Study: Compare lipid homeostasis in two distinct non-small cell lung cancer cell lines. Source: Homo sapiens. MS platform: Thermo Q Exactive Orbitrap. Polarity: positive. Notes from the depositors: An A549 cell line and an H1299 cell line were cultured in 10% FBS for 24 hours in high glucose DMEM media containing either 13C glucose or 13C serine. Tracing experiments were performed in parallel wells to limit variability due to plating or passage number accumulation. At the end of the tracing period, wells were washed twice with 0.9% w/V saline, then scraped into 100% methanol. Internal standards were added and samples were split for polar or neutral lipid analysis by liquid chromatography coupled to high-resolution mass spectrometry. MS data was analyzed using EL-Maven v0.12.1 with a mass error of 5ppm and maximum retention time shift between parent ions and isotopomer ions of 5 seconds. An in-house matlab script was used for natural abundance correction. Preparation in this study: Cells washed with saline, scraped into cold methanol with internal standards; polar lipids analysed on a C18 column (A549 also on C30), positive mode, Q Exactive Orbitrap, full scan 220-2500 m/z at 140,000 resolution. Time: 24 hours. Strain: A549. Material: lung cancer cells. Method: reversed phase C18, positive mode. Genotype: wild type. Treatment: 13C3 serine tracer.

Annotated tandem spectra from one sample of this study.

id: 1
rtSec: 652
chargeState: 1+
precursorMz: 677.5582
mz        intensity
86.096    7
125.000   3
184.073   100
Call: Level 3: SM 32:0;O2 | C37H77N2O6P | [M+H]+. Sum composition; the individual chains are not resolved.
Assigned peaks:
- 86.096 = C5H12N+
- 184.073 = C5H15NO4P+

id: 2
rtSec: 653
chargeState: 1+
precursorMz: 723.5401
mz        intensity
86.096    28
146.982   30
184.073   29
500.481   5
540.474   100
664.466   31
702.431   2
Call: Lipid SM 34:2;O2 (C39H77N2O6P, [M+Na]+); chains and positions are not fixed.
Assigned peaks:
- 86.096 = C5H12N+
- 146.982 = C2H5NaO4P+
- 540.474 = C34H63NNaO2+ (loss of C5H14NO4P)
- 664.466 = C36H68NNaO6P+ (loss of C3H9N)

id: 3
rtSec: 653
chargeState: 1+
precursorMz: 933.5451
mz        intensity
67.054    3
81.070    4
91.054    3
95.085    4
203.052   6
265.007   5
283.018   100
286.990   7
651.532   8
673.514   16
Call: Lipid PI 40:6 (C49H83O13P, [M+Na]+); chains and positions are not fixed.
Assigned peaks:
- 203.052 = C6H12NaO6+
- 283.018 = C6H13NaO9P+

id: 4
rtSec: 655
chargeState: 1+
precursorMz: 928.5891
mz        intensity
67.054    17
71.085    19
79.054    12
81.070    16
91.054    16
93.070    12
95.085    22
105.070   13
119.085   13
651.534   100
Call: Fragments are those of a phosphatidylinositol. Mass fits PI 40:6, C49H83O13P, as [M+NH4]+.
Assigned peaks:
- 67.054 = C5H7+
- 71.085 = C5H11+
- 79.054 = C6H7+
- 81.070 = C6H9+
- 91.054 = C7H7+
- 93.070 = C7H9+
- 95.085 = C7H11+
- 105.070 = C8H9+
- 119.085 = C9H11+

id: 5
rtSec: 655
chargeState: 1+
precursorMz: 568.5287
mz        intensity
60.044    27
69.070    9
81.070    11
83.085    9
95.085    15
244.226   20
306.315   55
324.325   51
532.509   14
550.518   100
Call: Lipid Cer 35:1;O3 (C35H69NO4, [M+H]+); chains and positions are not fixed.
Assigned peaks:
- 60.044 = C2H6NO+
- 69.070 = C5H9+
- 81.070 = C6H9+
- 83.085 = C6H11+
- 95.085 = C7H11+
- 244.226 = C14H30NO2+
- 306.315 = C21H40N+
- 324.325 = C21H42NO+
- 532.509 = C35H66NO2+ (loss of 2 H2O)
- 550.518 = C35H68NO3+ (loss of H2O)

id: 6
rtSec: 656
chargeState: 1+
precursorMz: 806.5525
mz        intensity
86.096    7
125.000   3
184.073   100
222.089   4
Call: Composition C42H81NO11P+; not identified further.
Assigned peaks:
- 86.096 = C5H12N+
- 184.073 = C5H15NO4P+
- 222.089 = C8H17NO4P+

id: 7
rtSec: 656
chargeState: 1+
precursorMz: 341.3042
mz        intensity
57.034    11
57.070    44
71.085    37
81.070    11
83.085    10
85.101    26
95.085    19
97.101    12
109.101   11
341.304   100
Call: Composition C21H41O3+; not identified further. Likely class: Glycerolipids. Possibly formed in the source.
Assigned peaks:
- 57.034 = C3H5O+
- 57.070 = C4H9+
- 71.085 = C5H11+
- 81.070 = C6H9+
- 83.085 = C6H11+
- 85.101 = C6H13+
- 95.085 = C7H11+
- 97.101 = C7H13+
- 109.101 = C8H13+
- 341.304 = precursor

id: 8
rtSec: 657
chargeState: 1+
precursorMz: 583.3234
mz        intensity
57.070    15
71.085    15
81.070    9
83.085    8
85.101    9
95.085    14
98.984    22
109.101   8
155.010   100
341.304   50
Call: Lipid LPI 18:0 (C27H53O12P, [M+H-H2O]+); chains and positions are not fixed.
Assigned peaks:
- 57.070 = C4H9+
- 71.085 = C5H11+
- 81.070 = C6H9+
- 83.085 = C6H11+
- 85.101 = C6H13+
- 95.085 = C7H11+
- 98.984 = H4O4P+
- 109.101 = C8H13+
- 155.010 = C3H8O5P+
- 341.304 = C21H41O3+

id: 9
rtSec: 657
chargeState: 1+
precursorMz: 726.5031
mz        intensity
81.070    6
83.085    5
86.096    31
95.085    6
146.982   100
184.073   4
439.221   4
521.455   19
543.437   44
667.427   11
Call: Lipid PC 30:1 (C38H74NO8P, [M+Na]+); chains and positions are not fixed.
Assigned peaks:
- 81.070 = C6H9+
- 83.085 = C6H11+
- 86.096 = C5H12N+
- 95.085 = C7H11+
- 146.982 = C2H5NaO4P+
- 439.221 = C21H37NaO6P+
- 521.455 = C33H61O4+
- 543.437 = C33H60NaO4+ (loss of C5H14NO4P)

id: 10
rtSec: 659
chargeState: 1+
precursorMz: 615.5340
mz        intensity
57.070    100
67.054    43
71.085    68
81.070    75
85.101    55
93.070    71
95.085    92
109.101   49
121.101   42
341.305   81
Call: Formula only (level 4): C40H70O4, [M+H]+.
Assigned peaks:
- 57.070 = C4H9+
- 67.054 = C5H7+
- 71.085 = C5H11+
- 81.070 = C6H9+
- 85.101 = C6H13+
- 93.070 = C7H9+
- 95.085 = C7H11+
- 109.101 = C8H13+
- 121.101 = C9H13+
- 341.305 = C21H41O3+

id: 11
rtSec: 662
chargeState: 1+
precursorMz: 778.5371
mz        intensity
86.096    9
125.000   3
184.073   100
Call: C44H77NO8P+; most likely C44H76NO8P as [M+H]+. No structure assigned.
Assigned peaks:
- 86.096 = C5H12N+
- 184.073 = C5H15NO4P+

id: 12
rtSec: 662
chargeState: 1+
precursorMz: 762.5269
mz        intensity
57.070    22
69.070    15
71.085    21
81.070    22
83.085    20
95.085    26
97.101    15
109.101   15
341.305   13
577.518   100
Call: Level 3: PS 34:1 | C40H76NO10P | [M+H]+.
Assigned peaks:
- 57.070 = C4H9+
- 69.070 = C5H9+
- 71.085 = C5H11+
- 81.070 = C6H9+
- 83.085 = C6H11+
- 95.085 = C7H11+
- 97.101 = C7H13+
- 109.101 = C8H13+
- 341.305 = C21H41O3+
- 577.518 = C37H69O4+ (loss of C3H8NO6P)

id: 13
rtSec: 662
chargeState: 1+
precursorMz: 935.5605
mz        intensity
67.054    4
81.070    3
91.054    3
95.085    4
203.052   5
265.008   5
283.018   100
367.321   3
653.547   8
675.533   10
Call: Lipid PI 40:5 (C49H85O13P, [M+Na]+); chains and positions are not fixed.
Assigned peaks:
- 95.085 = C7H11+
- 203.052 = C6H12NaO6+
- 265.008 = C6H11NaO8P+
- 283.018 = C6H13NaO9P+

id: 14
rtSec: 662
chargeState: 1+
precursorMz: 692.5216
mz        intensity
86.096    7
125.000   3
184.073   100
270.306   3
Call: phosphatidylcholine; PC 29:0; C37H74NO8P; [M+H]+.
Assigned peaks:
- 86.096 = C5H12N+
- 184.073 = C5H15NO4P+

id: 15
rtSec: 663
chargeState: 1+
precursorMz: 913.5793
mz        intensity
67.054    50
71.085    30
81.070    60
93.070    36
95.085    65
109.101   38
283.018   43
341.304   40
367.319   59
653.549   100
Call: Lipid PI 40:5 (C49H85O13P, [M+H]+); chains and positions are not fixed. Another ion of the same compound would help confirm this.
Assigned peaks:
- 67.054 = C5H7+
- 71.085 = C5H11+
- 81.070 = C6H9+
- 93.070 = C7H9+
- 95.085 = C7H11+
- 109.101 = C8H13+
- 341.304 = C21H41O3+
- 367.319 = C23H43O3+

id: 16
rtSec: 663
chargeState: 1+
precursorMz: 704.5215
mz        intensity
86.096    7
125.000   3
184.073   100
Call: Lipid PC 30:1 (C38H74NO8P, [M+H]+); chains and positions are not fixed.
Assigned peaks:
- 86.096 = C5H12N+
- 184.073 = C5H15NO4P+

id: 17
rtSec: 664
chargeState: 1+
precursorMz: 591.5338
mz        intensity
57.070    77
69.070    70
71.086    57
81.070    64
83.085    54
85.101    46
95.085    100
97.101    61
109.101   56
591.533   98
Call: C38H71O4+; most likely C38H72O5 as [M+H-H2O]+. No structure assigned. Likely class: Glycerolipids.
Assigned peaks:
- 57.070 = C4H9+
- 69.070 = C5H9+
- 71.086 = C5H11+
- 81.070 = C6H9+
- 83.085 = C6H11+
- 85.101 = C6H13+
- 95.085 = C7H11+
- 97.101 = C7H13+
- 109.101 = C8H13+
- 591.533 = precursor

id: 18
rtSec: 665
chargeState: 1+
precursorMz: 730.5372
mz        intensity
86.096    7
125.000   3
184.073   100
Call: Composition C40H77NO8P+; not identified further. Likely class: Glycerophospholipids.
Assigned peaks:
- 86.096 = C5H12N+
- 184.073 = C5H15NO4P+

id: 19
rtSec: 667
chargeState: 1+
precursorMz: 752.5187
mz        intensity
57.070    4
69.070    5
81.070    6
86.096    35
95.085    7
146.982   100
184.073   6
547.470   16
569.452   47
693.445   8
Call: Composition C40H76NNaO8P+; not identified further.
Assigned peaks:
- 57.070 = C4H9+
- 69.070 = C5H9+
- 81.070 = C6H9+
- 86.096 = C5H12N+
- 95.085 = C7H11+
- 146.982 = C2H5NaO4P+
- 693.445 = C37H67NaO8P+ (loss of C3H9N)

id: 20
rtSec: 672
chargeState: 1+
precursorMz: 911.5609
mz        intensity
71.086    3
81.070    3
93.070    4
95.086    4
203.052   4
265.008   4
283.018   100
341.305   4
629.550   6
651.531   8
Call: Lipid PI 38:3 (C47H85O13P, [M+Na]+); chains and positions are not fixed.
Assigned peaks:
- 203.052 = C6H12NaO6+
- 265.008 = C6H11NaO8P+
- 283.018 = C6H13NaO9P+
- 341.305 = C21H41O3+
- 629.550 = C41H73O4+

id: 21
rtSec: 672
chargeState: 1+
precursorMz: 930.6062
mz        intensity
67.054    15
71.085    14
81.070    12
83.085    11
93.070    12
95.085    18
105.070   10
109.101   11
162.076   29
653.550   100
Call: Composition C49H89NO13P+; not identified further. Likely class: Glycerophospholipids. Another ion of the same compound would help confirm this.
Assigned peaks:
- 67.054 = C5H7+
- 71.085 = C5H11+
- 81.070 = C6H9+
- 83.085 = C6H11+
- 93.070 = C7H9+
- 95.085 = C7H11+
- 105.070 = C8H9+
- 109.101 = C8H13+
- 162.076 = C6H12NO4+
- 653.550 = C43H73O4+

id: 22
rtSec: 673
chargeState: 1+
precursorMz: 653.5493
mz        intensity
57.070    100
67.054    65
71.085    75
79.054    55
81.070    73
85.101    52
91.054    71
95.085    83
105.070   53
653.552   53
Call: Composition C43H73O4+; not identified further.
Assigned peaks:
- 57.070 = C4H9+
- 67.054 = C5H7+
- 71.085 = C5H11+
- 79.054 = C6H7+
- 81.070 = C6H9+
- 85.101 = C6H13+
- 91.054 = C7H7+
- 95.085 = C7H11+
- 105.070 = C8H9+
- 653.552 = precursor

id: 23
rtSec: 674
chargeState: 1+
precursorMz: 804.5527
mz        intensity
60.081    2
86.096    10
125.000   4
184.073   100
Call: C46H79NO8P+; most likely C46H78NO8P as [M+H]+. No structure assigned.
Assigned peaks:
- 86.096 = C5H12N+
- 184.073 = C5H15NO4P+

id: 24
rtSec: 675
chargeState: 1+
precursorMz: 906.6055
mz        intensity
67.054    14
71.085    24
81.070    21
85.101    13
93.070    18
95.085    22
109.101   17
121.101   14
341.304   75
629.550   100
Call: [M+NH4]+ of PI 38:3, C47H85O13P (rule-based lipid annotation).
Assigned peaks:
- 67.054 = C5H7+
- 71.085 = C5H11+
- 81.070 = C6H9+
- 85.101 = C6H13+
- 93.070 = C7H9+
- 95.085 = C7H11+
- 109.101 = C8H13+
- 121.101 = C9H13+
- 341.304 = C21H41O3+
- 629.550 = C41H73O4+

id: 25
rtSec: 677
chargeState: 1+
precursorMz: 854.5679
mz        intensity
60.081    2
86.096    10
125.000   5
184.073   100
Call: PC 42:10, C50H80NO8P, [M+H]+; phosphatidylcholine by its class-specific fragments.
Assigned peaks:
- 86.096 = C5H12N+
- 125.000 = C2H6O4P+
- 184.073 = C5H15NO4P+

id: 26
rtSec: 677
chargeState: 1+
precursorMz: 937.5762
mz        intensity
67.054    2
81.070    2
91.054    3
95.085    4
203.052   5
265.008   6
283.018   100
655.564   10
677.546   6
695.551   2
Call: C49H87NaO13P+; most likely C49H87O13P as [M+Na]+. No structure assigned. Likely class: Glycerophospholipids.
Assigned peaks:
- 203.052 = C6H12NaO6+
- 265.008 = C6H11NaO8P+
- 283.018 = C6H13NaO9P+

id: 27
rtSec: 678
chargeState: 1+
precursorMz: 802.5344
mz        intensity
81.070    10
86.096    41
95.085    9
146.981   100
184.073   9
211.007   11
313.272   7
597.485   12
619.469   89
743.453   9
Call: Lipid PC 36:5 (C44H78NO8P, [M+Na]+); chains and positions are not fixed.
Assigned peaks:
- 81.070 = C6H9+
- 86.096 = C5H12N+
- 95.085 = C7H11+
- 146.981 = C2H5NaO4P+
- 313.272 = C19H37O3+

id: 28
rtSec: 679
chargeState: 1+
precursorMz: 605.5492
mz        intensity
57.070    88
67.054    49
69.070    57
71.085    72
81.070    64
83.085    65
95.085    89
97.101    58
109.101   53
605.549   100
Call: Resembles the [M+H-H2O]+ spectrum of DG 34:1 (m/z 577.5190); the precursor differs by +C2H4. That gives C39H73O4+. Suggests C2H4 more (chain two carbons longer, or two methyls). Treat the relationship as a lead only.
Assigned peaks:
- 57.070 = C4H9+
- 67.054 = C5H7+
- 69.070 = C5H9+
- 71.085 = C5H11+
- 81.070 = C6H9+
- 83.085 = C6H11+
- 95.085 = C7H11+
- 97.101 = C7H13+
- 109.101 = C8H13+
- 605.549 = precursor

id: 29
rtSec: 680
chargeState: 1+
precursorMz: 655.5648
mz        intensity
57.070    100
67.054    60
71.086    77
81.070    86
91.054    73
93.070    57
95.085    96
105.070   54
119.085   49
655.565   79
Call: Composition C43H75O4+; not identified further. Likely class: Glycerolipids.
Assigned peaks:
- 57.070 = C4H9+
- 67.054 = C5H7+
- 71.086 = C5H11+
- 81.070 = C6H9+
- 91.054 = C7H7+
- 93.070 = C7H9+
- 95.085 = C7H11+
- 105.070 = C8H9+
- 119.085 = C9H11+
- 655.565 = precursor

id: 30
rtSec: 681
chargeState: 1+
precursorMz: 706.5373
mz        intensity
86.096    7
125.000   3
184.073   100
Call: Lipid PC 30:0 (C38H76NO8P, [M+H]+); chains and positions are not fixed.
Assigned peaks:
- 86.096 = C5H12N+
- 184.073 = C5H15NO4P+

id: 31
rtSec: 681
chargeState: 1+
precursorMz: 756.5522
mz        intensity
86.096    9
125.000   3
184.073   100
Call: PC 34:3, C42H78NO8P, [M+H]+; phosphatidylcholine by its class-specific fragments.
Assigned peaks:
- 86.096 = C5H12N+
- 184.073 = C5H15NO4P+

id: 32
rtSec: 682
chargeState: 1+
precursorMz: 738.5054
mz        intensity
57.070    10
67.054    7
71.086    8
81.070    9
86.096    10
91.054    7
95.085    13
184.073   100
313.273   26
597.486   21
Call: Composition C41H73NO8P+; not identified further. Likely class: Glycerophospholipids.
Assigned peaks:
- 57.070 = C4H9+
- 67.054 = C5H7+
- 71.086 = C5H11+
- 81.070 = C6H9+
- 86.096 = C5H12N+
- 91.054 = C7H7+
- 95.085 = C7H11+
- 184.073 = C5H15NO4P+
- 313.273 = C19H37O3+
- 597.486 = C39H65O4+ (loss of C2H8NO4P)

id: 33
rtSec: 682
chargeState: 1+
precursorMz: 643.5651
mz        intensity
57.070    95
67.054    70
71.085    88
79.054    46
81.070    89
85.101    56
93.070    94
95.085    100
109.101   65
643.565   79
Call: Best formula C42H74O4 as [M+H]+; not identified further.
Assigned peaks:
- 57.070 = C4H9+
- 67.054 = C5H7+
- 71.085 = C5H11+
- 79.054 = C6H7+
- 81.070 = C6H9+
- 85.101 = C6H13+
- 93.070 = C7H9+
- 95.085 = C7H11+
- 109.101 = C8H13+
- 643.565 = precursor

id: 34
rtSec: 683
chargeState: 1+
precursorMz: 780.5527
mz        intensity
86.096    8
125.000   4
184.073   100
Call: C44H79NO8P+; most likely C44H78NO8P as [M+H]+. No structure assigned. Likely class: Glycerophospholipids.
Assigned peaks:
- 86.096 = C5H12N+
- 184.073 = C5H15NO4P+

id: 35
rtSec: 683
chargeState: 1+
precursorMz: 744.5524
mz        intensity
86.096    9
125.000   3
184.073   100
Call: Composition C41H79NO8P+; not identified further. Likely class: Glycerophospholipids.
Assigned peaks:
- 86.096 = C5H12N+
- 184.073 = C5H15NO4P+

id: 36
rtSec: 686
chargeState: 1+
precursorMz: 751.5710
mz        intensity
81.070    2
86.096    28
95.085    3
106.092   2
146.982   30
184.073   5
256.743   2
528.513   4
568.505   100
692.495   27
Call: C41H81N2NaO6P+; most likely C41H81N2O6P as [M+Na]+. No structure assigned. Likely class: Sphingolipids.
Assigned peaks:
- 86.096 = C5H12N+
- 146.982 = C2H5NaO4P+
- 568.505 = C36H67NNaO2+ (loss of C5H14NO4P)
- 692.495 = C38H72NNaO6P+ (loss of C3H9N)

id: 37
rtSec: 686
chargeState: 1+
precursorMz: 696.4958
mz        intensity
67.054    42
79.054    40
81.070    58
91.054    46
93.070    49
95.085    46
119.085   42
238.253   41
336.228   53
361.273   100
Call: Composition C39H71NO7P+; not identified further.
Assigned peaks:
- 67.054 = C5H7+
- 79.054 = C6H7+
- 81.070 = C6H9+
- 91.054 = C7H7+
- 93.070 = C7H9+
- 95.085 = C7H11+
- 119.085 = C9H11+
- 238.253 = C16H32N+
- 336.228 = C16H35NO4P+
- 361.273 = C23H37O3+

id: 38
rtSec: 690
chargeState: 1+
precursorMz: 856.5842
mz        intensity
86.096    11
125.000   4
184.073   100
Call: phosphatidylcholine; PC 42:9; C50H82NO8P; [M+H]+.
Assigned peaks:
- 86.096 = C5H12N+
- 125.000 = C2H6O4P+
- 184.073 = C5H15NO4P+
